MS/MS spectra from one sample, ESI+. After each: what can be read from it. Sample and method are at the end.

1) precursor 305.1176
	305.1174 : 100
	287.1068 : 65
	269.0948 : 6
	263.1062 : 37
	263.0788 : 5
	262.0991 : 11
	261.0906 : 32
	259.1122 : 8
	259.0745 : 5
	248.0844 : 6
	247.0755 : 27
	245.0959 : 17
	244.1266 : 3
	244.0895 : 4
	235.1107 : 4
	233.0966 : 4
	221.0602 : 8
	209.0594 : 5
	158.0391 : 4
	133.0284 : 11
Ion formula C20H17O3+; adduct and structure open. Eluted at 3.8 min.
Peaks: m/z 305.1174 C20H17O3+ precursor; m/z 287.1068 C20H15O2+ (loss of H2O); m/z 263.1062 C18H15O2+ (loss of C2H2O); m/z 262.0991 C18H14O2+•; m/z 261.0906 C18H13O2+ (loss of C2H4O); m/z 259.1122 C19H15O+ (loss of CH2O2); m/z 259.0745 C18H11O2+ (loss of C2H6O); m/z 247.0755 C17H11O2+ (loss of C3H6O); m/z 245.0959 C18H13O+ (loss of C2H4O2); m/z 233.0966 C17H13O+ (loss of C3H4O2); m/z 221.0602 C15H9O2+ (loss of C5H8O); m/z 209.0594 C14H9O2+ (loss of C6H8O); m/z 133.0284 C8H5O2+

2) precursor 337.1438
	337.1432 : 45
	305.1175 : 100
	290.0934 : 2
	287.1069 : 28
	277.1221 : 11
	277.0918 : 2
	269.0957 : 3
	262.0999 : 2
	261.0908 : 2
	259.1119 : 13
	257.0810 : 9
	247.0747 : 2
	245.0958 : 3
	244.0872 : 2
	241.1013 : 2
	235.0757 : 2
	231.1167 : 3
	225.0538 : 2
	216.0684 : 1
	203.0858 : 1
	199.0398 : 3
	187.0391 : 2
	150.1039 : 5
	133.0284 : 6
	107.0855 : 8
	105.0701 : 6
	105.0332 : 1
Ion formula C21H21O4+; adduct and structure open. Eluted at 3.8 min.
Peaks: m/z 337.1432 C21H21O4+ precursor; m/z 305.1175 C20H17O3+ (loss of CH4O); m/z 287.1069 C20H15O2+ (loss of CH6O2); m/z 277.1221 C19H17O2+ (loss of C2H4O2); m/z 259.1119 C19H15O+ (loss of C2H6O3); m/z 257.0810 C15H13O4+ (loss of C6H8); m/z 133.0284 C8H5O2+; m/z 107.0855 C8H11+; m/z 105.0701 C8H9+

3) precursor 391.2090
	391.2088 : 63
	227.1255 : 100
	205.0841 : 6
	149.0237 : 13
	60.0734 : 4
Ion formula C20H32NaO6+; adduct and structure open. Eluted at 3.9 min.
Peaks: m/z 391.2088 C20H32NaO6+ precursor; m/z 227.1255 C10H20NaO4+; m/z 205.0841 C10H14NaO3+; m/z 149.0237 C8H5O3+

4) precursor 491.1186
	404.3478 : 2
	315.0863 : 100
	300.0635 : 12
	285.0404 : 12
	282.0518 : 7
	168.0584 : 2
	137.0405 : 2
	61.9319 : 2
C23H23O12+; most likely C23H22O12 as [M+H]+. No structure assigned. Eluted at 4.1 min.
Peaks: m/z 315.0863 C17H15O6+; m/z 300.0635 C16H12O6+•; m/z 285.0404 C15H9O6+

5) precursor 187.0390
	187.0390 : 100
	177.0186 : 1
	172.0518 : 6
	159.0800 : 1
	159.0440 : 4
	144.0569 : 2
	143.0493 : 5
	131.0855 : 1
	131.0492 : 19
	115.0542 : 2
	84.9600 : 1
C11H7O3+; most likely C11H6O3 as [M+H]+. No structure assigned. Eluted at 4.2 min.
Peaks: m/z 187.0390 C11H7O3+ precursor; m/z 159.0440 C10H7O2+ (loss of CO); m/z 143.0493 C10H7O+ (loss of CO2); m/z 131.0492 C9H7O+ (loss of C2O2); m/z 115.0542 C9H7+ (loss of C2O3)

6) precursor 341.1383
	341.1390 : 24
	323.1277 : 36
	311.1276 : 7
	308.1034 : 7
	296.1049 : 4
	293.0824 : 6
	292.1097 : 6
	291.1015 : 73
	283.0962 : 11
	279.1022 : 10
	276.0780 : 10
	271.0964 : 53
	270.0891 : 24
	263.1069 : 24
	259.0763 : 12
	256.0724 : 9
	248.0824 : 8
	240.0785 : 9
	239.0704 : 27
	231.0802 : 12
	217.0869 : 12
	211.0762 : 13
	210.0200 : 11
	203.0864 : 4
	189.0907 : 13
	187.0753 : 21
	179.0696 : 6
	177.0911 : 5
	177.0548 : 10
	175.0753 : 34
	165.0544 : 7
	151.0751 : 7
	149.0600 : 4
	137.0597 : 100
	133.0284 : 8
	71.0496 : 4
Ion formula C20H21O5+; adduct and structure open. Eluted at 4.3 min.
Peaks: m/z 341.1390 C20H21O5+ precursor; m/z 323.1277 C20H19O4+ (loss of H2O); m/z 311.1276 C19H19O4+ (loss of CH2O); m/z 291.1015 C19H15O3+ (loss of CH6O2); m/z 283.0962 C17H15O4+ (loss of C3H6O); m/z 279.1022 C18H15O3+ (loss of C2H6O2); m/z 271.0964 C16H15O4+ (loss of C4H6O); m/z 270.0891 C16H14O4+•; m/z 263.1069 C18H15O2+ (loss of C2H6O3); m/z 259.0763 C18H11O2+ (loss of C2H10O3); m/z 239.0704 C15H11O3+; m/z 231.0802 C17H11O+; m/z 217.0869 C13H13O3+; m/z 211.0762 C14H11O2+; m/z 203.0864 C16H11+; m/z 189.0907 C12H13O2+; m/z 187.0753 C12H11O2+; m/z 179.0696 C10H11O3+; m/z 177.0911 C11H13O2+; m/z 177.0548 C10H9O3+; m/z 175.0753 C11H11O2+; m/z 165.0544 C9H9O3+; m/z 151.0751 C9H11O2+; m/z 137.0597 C8H9O2+; m/z 133.0284 C8H5O2+; m/z 71.0496 C4H7O+

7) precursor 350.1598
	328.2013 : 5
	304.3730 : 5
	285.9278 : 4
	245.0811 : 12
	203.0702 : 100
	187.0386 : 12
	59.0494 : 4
C18H24NO6+; most likely C18H20O6 as [M+NH4]+. No structure assigned. Eluted at 4.3 min.
Peaks: m/z 245.0811 C14H13O4+; m/z 203.0702 C12H11O3+; m/z 187.0386 C11H7O3+; m/z 59.0494 C3H7O+

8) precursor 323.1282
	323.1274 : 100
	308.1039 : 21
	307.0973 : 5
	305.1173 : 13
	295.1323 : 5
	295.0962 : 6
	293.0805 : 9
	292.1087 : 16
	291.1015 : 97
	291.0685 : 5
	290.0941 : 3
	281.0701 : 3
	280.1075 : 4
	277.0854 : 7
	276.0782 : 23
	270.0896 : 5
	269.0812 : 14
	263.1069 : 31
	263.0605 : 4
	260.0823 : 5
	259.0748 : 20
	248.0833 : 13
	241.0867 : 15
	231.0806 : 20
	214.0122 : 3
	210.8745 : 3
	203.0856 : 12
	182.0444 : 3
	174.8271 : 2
Ion formula C20H19O4+; adduct and structure open. May be an in-source fragment of scan 6. Eluted at 4.3 min.
Peaks: m/z 323.1274 C20H19O4+ precursor; m/z 308.1039 C19H16O4+•; m/z 307.0973 C19H15O4+ (loss of CH4); m/z 305.1173 C20H17O3+ (loss of H2O); m/z 295.1323 C19H19O3+ (loss of CO); m/z 295.0962 C18H15O4+ (loss of C2H4); m/z 293.0805 C18H13O4+ (loss of C2H6); m/z 292.1087 C19H16O3+•; m/z 291.1015 C19H15O3+ (loss of CH4O); m/z 277.0854 C18H13O3+ (loss of C2H6O); m/z 276.0782 C18H12O3+•; m/z 269.0812 C16H13O4+ (loss of C4H6); m/z 263.1069 C18H15O2+ (loss of C2H4O2); m/z 259.0748 C18H11O2+ (loss of C2H8O2); m/z 248.0833 C17H12O2+•; m/z 241.0867 C15H13O3+ (loss of C5H6O); m/z 231.0806 C17H11O+ (loss of C3H8O3); m/z 203.0856 C16H11+

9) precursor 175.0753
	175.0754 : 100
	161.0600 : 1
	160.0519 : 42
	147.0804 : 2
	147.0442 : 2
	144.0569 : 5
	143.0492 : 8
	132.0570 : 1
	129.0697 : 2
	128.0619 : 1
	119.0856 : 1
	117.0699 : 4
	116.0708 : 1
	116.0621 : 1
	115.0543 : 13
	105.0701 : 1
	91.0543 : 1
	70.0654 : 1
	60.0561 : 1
Ion formula C11H11O2+; adduct and structure open. Possibly an in-source product of scan 6. Eluted at 4.3 min.
Peaks: m/z 175.0754 C11H11O2+ precursor; m/z 160.0519 C10H8O2+•; m/z 147.0804 C10H11O+ (loss of CO); m/z 144.0569 C10H8O+•; m/z 143.0492 C10H7O+ (loss of CH4O); m/z 129.0697 C10H9+ (loss of CH2O2); m/z 117.0699 C9H9+ (loss of C2H2O2); m/z 115.0543 C9H7+ (loss of C2H4O2)

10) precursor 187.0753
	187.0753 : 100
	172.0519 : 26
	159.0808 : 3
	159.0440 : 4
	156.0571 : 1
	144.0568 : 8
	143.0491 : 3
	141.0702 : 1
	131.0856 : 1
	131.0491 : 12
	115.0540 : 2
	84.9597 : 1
Ion formula C12H11O2+; adduct and structure open. Eluted at 4.3 min.
Peaks: m/z 187.0753 C12H11O2+ precursor; m/z 172.0519 C11H8O2+•; m/z 159.0808 C11H11O+ (loss of CO); m/z 159.0440 C10H7O2+ (loss of C2H4); m/z 144.0568 C10H8O+•; m/z 143.0491 C10H7O+ (loss of C2H4O); m/z 131.0491 C9H7O+ (loss of C3H4O); m/z 115.0540 C9H7+ (loss of C3H4O2)

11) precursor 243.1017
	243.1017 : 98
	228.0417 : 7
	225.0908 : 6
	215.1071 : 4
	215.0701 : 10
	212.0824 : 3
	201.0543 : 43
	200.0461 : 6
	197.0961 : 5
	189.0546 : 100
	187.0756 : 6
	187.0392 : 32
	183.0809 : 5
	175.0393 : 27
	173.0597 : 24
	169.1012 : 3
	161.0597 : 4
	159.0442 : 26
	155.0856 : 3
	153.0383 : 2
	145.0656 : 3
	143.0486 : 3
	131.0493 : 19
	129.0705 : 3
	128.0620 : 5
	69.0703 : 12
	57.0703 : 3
Ion formula C15H15O3+; adduct and structure open. Eluted at 4.3 min.
Peaks: m/z 243.1017 C15H15O3+ precursor; m/z 225.0908 C15H13O2+ (loss of H2O); m/z 215.1071 C14H15O2+ (loss of CO); m/z 215.0701 C13H11O3+ (loss of C2H4); m/z 201.0543 C12H9O3+ (loss of C3H6); m/z 197.0961 C14H13O+ (loss of CH2O2); m/z 189.0546 C11H9O3+ (loss of C4H6); m/z 187.0756 C12H11O2+ (loss of C3H4O); m/z 187.0392 C11H7O3+ (loss of C4H8); m/z 183.0809 C13H11O+ (loss of C2H4O2); m/z 175.0393 C10H7O3+ (loss of C5H8); m/z 173.0597 C11H9O2+ (loss of C4H6O); m/z 159.0442 C10H7O2+ (loss of C5H8O); m/z 131.0493 C9H7O+; m/z 69.0703 C5H9+

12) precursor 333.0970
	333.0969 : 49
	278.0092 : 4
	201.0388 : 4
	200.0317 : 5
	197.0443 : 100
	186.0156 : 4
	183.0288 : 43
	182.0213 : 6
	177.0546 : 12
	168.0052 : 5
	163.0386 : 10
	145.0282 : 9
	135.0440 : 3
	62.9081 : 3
C17H17O7+; most likely C17H16O7 as [M+H]+. No structure assigned. Eluted at 4.6 min.
Peaks: m/z 333.0969 C17H17O7+ precursor; m/z 197.0443 C9H9O5+; m/z 183.0288 C8H7O5+; m/z 177.0546 C10H9O3+; m/z 163.0386 C9H7O3+; m/z 145.0282 C9H5O2+

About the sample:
Instrument: Q Exactive
Preparation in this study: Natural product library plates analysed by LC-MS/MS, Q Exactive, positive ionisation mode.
Method: Q Exactive, positive mode
Material: natural product library plate
Study: NIH NPAC ACONN Natural Products - Q-Exactive - Positive
Repository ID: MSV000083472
